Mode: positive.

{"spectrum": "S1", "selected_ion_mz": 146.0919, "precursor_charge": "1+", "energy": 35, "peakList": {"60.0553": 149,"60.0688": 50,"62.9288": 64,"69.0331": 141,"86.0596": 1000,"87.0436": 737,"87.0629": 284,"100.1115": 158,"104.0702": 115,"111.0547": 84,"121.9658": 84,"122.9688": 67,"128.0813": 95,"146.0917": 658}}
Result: Ion C5H12N3O2+, likely [M+H]+ of C5H11N3O2; structure open. It comes off at 7.6 min.
Ranked candidates for C5H11N3O2 [M+H]+: 4-guanidinobutanoic acid, NC(N)=NCCCC(=O)O, p=40% | 4-(hydrazinylmethylideneamino)butanoic acid, NN=CNCCCC(=O)O, p=9% | other, p=51%
Peak assignments: 69.0331 C4H5O+ loss of CH7N3O | 86.0596 C4H8NO+ loss of CH4N2O | 87.0436 C4H7O2+ loss of CH5N3 | 104.0702 C4H10NO2+ loss of CH2N2 | 111.0547 C5H7N2O+ loss of H2O + NH3 | 128.0813 C5H10N3O+ loss of H2O | 146.0917 precursor

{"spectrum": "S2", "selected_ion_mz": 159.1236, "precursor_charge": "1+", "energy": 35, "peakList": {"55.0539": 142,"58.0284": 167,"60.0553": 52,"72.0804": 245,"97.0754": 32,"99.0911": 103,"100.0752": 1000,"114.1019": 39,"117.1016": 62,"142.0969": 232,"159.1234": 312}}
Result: Level 3: related to the [M+H]+ ion of a known compound, CCCCC(=O)NCCCCN=C(N)N, with -C4H8 (-56.0626 Da). That gives C6H14N4O ([M+H]+). Treat the relationship as a lead only. It comes off at 7.6 min.
Peak assignments: 58.0284 C2H4NO+ loss of C4H11N3 | 72.0804 C4H10N+ loss of C2H5N3O | 97.0754 C5H9N2+ loss of CH6N2O | 99.0911 C5H11N2+ loss of CH4N2O | 100.0752 C5H10NO+ loss of CH5N3 | 114.1019 C5H12N3+ loss of CH3NO | 117.1016 C5H13N2O+ loss of CH2N2 | 142.0969 C6H12N3O+ loss of NH3 | 159.1234 precursor

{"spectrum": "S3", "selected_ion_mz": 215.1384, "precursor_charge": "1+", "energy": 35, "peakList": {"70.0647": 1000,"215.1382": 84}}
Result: Ion formula C10H19N2O3+; adduct and structure open. Likely class: Carboxylic acids and derivatives. It comes off at 7.6 min.
Peak assignments: 70.0647 C4H8N+ loss of C6H11NO3 | 215.1382 precursor

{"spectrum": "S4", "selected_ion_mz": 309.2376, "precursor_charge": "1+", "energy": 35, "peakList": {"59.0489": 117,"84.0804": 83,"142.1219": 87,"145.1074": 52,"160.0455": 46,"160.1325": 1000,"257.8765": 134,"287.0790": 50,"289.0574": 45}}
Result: Ion C14H33N2O5+, likely [M+H]+ of C14H32N2O5; structure open. It comes off at 7.6 min.
Ranked candidates for C14H32N2O5 [M+H]+: CC(O)CN(CC[N+]([O-])(CC(C)O)CC(C)O)CC(C)O (in silico), p=12% | CC(O)CN(CCN(CC(C)O)CC(O)CO)CC(C)O (in silico), p=6% | other, p=82%
Peak assignments: 59.0489 C3H7O+ | 84.0804 C5H10N+ | 142.1219 C8H16NO+ loss of C6H17NO4 | 160.1325 C8H18NO2+ loss of C6H15NO3

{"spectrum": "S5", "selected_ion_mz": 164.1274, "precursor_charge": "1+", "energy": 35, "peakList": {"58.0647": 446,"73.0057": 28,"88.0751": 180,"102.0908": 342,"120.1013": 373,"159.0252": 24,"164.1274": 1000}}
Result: Ion formula C7H18NO3+; adduct and structure open. Likely class: Organonitrogen compounds. It comes off at 7.6 min.
Peak assignments: 58.0647 C3H8N+ loss of C4H10O3 | 88.0751 C4H10NO+ loss of C3H8O2 | 102.0908 C5H12NO+ loss of C2H6O2 | 120.1013 C5H14NO2+ loss of C2H4O | 164.1274 precursor

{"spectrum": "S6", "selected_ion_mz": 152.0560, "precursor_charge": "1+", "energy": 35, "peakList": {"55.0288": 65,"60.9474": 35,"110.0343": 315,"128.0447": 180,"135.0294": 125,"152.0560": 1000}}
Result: Ion formula C5H6N5O+; adduct and structure open. It comes off at 7.6 min.
Peak assignments: 55.0288 C2H3N2+ loss of C3H3N3O | 110.0343 C4H4N3O+ loss of CH2N2 | 135.0294 C5H3N4O+ loss of NH3 | 152.0560 precursor

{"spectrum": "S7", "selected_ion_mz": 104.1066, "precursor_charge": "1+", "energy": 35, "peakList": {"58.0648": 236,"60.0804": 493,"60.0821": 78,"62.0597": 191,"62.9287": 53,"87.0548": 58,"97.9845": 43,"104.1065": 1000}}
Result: [M]+ of C5H14NO: Choline, C[N+](C)(C)CCO. Likely class: Organonitrogen compounds. It comes off at 7.7 min.
Ranked candidates for C5H14NO [M]+: Choline, C[N+](C)(C)CCO, p=93% | other, p=7%
Peak assignments: 58.0648 C3H8N+ dimethyliminium | 60.0804 C3H10N+ protonated trimethylamine | 62.0597 C2H8NO+ loss of C3H6 | 104.1065 precursor

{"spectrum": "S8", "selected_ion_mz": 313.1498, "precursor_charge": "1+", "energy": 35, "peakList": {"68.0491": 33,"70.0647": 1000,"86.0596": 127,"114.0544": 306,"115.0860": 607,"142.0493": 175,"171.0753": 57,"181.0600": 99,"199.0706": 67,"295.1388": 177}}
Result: Ion formula C13H21N4O5+; adduct and structure open. Likely class: Carboxylic acids and derivatives. It comes off at 7.7 min.
Peak assignments: 70.0647 C4H8N+ | 86.0596 C4H8NO+ | 114.0544 C5H8NO2+ loss of C8H13N3O3 | 115.0860 C5H11N2O+ loss of C8H10N2O4 | 142.0493 C6H8NO3+ loss of C7H13N3O2 | 171.0753 C7H11N2O3+ loss of C6H10N2O2 | 181.0600 C8H9N2O3+ loss of C5H12N2O2 | 199.0706 C8H11N2O4+ loss of C5H10N2O | 295.1388 C13H19N4O4+ loss of H2O

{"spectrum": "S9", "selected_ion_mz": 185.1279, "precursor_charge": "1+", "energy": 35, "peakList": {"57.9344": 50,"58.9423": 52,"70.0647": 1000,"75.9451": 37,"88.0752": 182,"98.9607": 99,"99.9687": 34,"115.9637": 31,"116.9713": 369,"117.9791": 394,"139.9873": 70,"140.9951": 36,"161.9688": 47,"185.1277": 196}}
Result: Ion C9H17N2O2+, likely [M+H]+ of C9H16N2O2; structure open. Likely class: Carboxylic acids and derivatives. It comes off at 7.7 min.
Ranked candidates for C9H16N2O2 [M+H]+: morpholin-4-yl(pyrrolidin-2-yl)methanone, O=C(C1CCCN1)N1CCOCC1, p=28% | other, p=72%
Peak assignments: 70.0647 C4H8N+ loss of C5H9NO2 | 88.0752 C4H10NO+ loss of C5H7NO | 185.1277 precursor

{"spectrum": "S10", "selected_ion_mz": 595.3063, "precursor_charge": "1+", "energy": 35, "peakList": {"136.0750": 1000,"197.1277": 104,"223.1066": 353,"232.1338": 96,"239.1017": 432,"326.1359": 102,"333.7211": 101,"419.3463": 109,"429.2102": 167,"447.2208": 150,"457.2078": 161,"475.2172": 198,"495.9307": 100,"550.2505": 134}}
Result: Ion C27H43N6O9+, likely [M+NH4]+ of C27H39N5O9; structure open. It comes off at 7.7 min.
Peak assignments: 136.0750 C8H10NO+ | 197.1277 C10H17N2O2+ | 223.1066 C11H15N2O3+ | 447.2208 C22H31N4O6+ loss of C5H12N2O3 | 475.2172 C23H31N4O7+ loss of C4H12N2O2

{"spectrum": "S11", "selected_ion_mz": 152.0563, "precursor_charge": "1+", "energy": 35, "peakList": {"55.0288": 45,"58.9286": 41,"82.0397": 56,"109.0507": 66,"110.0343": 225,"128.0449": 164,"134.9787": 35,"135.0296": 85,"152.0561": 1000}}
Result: Ion formula C5H6N5O+; adduct and structure open. Likely class: Imidazopyrimidines. It comes off at 7.7 min.
Peak assignments: 55.0288 C2H3N2+ loss of C3H3N3O | 82.0397 C3H4N3+ loss of C2H2N2O | 109.0507 C4H5N4+ loss of HNCO | 110.0343 C4H4N3O+ loss of CH2N2 | 135.0296 C5H3N4O+ loss of NH3 | 152.0561 precursor

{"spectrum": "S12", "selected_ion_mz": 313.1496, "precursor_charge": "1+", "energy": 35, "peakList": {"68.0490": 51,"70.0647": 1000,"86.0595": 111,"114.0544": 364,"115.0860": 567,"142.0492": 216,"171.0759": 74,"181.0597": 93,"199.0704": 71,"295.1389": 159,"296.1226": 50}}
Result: Ion formula C13H21N4O5+; adduct and structure open. Likely class: Carboxylic acids and derivatives. It comes off at 7.8 min.
Peak assignments: 68.0490 C4H6N+ | 70.0647 C4H8N+ | 86.0595 C4H8NO+ | 114.0544 C5H8NO2+ loss of C8H13N3O3 | 115.0860 C5H11N2O+ loss of C8H10N2O4 | 142.0492 C6H8NO3+ loss of C7H13N3O2 | 171.0759 C7H11N2O3+ loss of C6H10N2O2 | 181.0597 C8H9N2O3+ loss of C5H12N2O2 | 199.0704 C8H11N2O4+ loss of C5H10N2O | 295.1389 C13H19N4O4+ loss of H2O | 296.1226 C13H18N3O5+ loss of NH3

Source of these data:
Species: Homo sapiens
MS platform: Obitrap ID-X Tribrid
Sample metadata: material: tibial bone; time: 2-10 days (fresh, pre-placement); method: HILIC, positive ESI, metabolomics; decomposition stage: Fresh; clinical group: deceased body donor
Data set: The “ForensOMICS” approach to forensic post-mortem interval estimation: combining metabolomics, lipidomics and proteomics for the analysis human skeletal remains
